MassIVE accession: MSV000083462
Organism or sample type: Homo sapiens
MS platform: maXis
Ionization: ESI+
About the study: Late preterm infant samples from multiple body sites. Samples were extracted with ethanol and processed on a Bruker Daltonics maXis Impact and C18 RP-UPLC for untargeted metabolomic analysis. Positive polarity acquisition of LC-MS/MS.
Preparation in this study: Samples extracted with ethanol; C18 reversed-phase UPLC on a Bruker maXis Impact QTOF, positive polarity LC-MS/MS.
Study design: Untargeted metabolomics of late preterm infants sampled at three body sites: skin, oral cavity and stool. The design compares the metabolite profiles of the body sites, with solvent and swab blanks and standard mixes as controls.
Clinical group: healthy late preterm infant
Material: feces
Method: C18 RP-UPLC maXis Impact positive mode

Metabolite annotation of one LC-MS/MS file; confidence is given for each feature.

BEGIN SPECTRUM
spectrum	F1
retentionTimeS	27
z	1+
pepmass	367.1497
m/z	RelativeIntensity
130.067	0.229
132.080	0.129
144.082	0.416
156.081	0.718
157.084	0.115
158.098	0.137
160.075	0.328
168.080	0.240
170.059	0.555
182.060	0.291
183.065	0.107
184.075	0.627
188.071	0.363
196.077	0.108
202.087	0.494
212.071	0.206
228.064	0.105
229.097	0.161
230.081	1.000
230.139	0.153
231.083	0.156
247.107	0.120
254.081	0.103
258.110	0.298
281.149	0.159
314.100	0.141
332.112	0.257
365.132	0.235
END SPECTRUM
Level 4: C17H22N2O7 | [M+H]+.
Annotated peaks: 132.080 C9H10N+ | 144.082 C10H10N+ | 156.081 C11H10N+ | 160.075 C10H10NO+ | 168.080 C12H10N+ | 170.059 C11H8NO+ | 182.060 C12H8NO+ | 184.075 C12H10NO+ | 188.071 C11H10NO2+ | 202.087 C12H12NO2+ | 229.097 C13H13N2O2+ | 230.081 C13H12NO3+ | 230.139 C11H20NO4+ | 247.107 C13H15N2O3+ | 254.081 C15H12NO3+ | 281.149 C14H21N2O4+ | 332.112 C17H18NO6+

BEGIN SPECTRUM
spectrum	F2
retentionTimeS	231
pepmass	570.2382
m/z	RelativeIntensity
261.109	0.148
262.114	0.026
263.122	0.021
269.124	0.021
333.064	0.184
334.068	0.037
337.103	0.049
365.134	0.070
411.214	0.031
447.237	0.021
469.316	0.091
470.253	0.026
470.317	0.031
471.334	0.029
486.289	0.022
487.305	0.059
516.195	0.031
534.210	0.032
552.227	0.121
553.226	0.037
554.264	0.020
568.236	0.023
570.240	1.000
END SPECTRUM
No annotation.

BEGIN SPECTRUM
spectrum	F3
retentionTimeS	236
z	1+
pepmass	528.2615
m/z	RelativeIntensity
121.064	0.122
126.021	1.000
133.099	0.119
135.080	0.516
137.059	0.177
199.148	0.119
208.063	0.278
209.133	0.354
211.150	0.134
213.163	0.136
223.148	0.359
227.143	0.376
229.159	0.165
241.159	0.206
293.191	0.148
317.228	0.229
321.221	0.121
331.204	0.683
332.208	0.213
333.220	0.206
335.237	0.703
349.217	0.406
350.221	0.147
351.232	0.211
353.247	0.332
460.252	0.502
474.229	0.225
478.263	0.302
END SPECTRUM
Ion C26H42NO8S+, likely [M+H]+ of C26H41NO8S; structure open. Class: Steroids and steroid derivatives.
Annotated peaks: 121.064 C8H9O+ | 126.021 C2H8NO3S+ | 135.080 C9H11O+ | 137.059 C8H9O2+ | 199.148 C15H19+ | 208.063 C7H14NO4S+ | 209.133 C16H17+ | 213.163 C16H21+ | 223.148 C17H19+ | 227.143 C16H19O+ | 229.159 C16H21O+ | 241.159 C17H21O+ | 317.228 C21H33S+ | 321.221 C23H29O+ | 331.204 C24H27O+ | 333.220 C24H29O+ | 335.237 C24H31O+ | 349.217 C24H29O2+ | 351.232 C24H31O2+ | 353.247 C24H33O2+ | 474.229 C26H36NO5S+
